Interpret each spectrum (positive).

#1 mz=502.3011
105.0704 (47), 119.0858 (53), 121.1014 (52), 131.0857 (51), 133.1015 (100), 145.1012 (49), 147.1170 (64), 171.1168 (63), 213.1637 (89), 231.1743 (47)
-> C25H44NO9+; most likely C25H40O9 as [M+NH4]+. No structure assigned. Eluted at 559 s.
Peak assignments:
105.0704: C8H9+
119.0858: C9H11+
121.1014: C9H13+
131.0857: C10H11+
133.1015: C10H13+
145.1012: C11H13+
147.1170: C11H15+
171.1168: C13H15+
213.1637: C16H21+
231.1743: C16H23O+

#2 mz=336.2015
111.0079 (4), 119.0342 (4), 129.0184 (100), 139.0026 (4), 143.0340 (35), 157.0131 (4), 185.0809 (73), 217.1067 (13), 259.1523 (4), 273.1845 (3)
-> C15H30NO7+; most likely C15H26O7 as [M+NH4]+. No structure assigned. Eluted at 585 s.
Peak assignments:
111.0079: C5H3O3+
129.0184: C5H5O4+
143.0340: C6H7O4+
157.0131: C6H5O5+
217.1067: C10H17O5+
Structure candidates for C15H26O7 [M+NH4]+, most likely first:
CCCCOC(=O)CC(O)(CC(=O)OCCCC)C(=O)OC (in silico) 0.08
CCCCOC(=O)CC(O)(CC(=O)OC)C(=O)OCCCC (in silico) 0.04
none of these 0.88

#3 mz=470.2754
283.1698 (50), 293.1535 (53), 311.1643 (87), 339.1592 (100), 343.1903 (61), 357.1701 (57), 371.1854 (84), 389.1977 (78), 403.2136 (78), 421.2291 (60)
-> Ion formula C24H40NO8+; adduct and structure open. Eluted at 596 s.
Peak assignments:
339.1592: C21H23O4+
343.1903: C21H27O4+
357.1701: C21H25O5+
371.1854: C22H27O5+
389.1977: C22H29O6+
403.2136: C23H31O6+

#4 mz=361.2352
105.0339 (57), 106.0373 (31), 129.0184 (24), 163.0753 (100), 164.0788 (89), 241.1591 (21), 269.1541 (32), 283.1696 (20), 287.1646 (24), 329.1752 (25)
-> Ion formula C20H34NaO4+; adduct and structure open. Another ion of the same compound would help confirm this. Eluted at 625 s.
Peak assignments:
105.0339: C7H5O+
129.0184: C5H5O4+
163.0753: C10H11O2+
241.1591: C17H21O+

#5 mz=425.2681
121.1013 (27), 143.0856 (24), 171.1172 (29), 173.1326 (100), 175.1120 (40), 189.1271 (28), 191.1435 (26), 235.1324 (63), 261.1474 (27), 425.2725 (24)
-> Ion formula C27H37O4+; adduct and structure open. Eluted at 665 s.
Peak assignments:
121.1013: C9H13+
143.0856: C11H11+
171.1172: C13H15+
173.1326: C13H17+
175.1120: C12H15O+
189.1271: C13H17O+
191.1435: C13H19O+
235.1324: C14H19O3+
425.2725: C27H37O4+ (precursor)

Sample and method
Source given for the study: environmental samples
Mass spectrometer: Q Exactive
Preparation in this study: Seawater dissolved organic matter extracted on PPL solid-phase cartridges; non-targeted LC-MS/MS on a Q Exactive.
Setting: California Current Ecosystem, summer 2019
Extract: PPL solid-phase extraction
Material: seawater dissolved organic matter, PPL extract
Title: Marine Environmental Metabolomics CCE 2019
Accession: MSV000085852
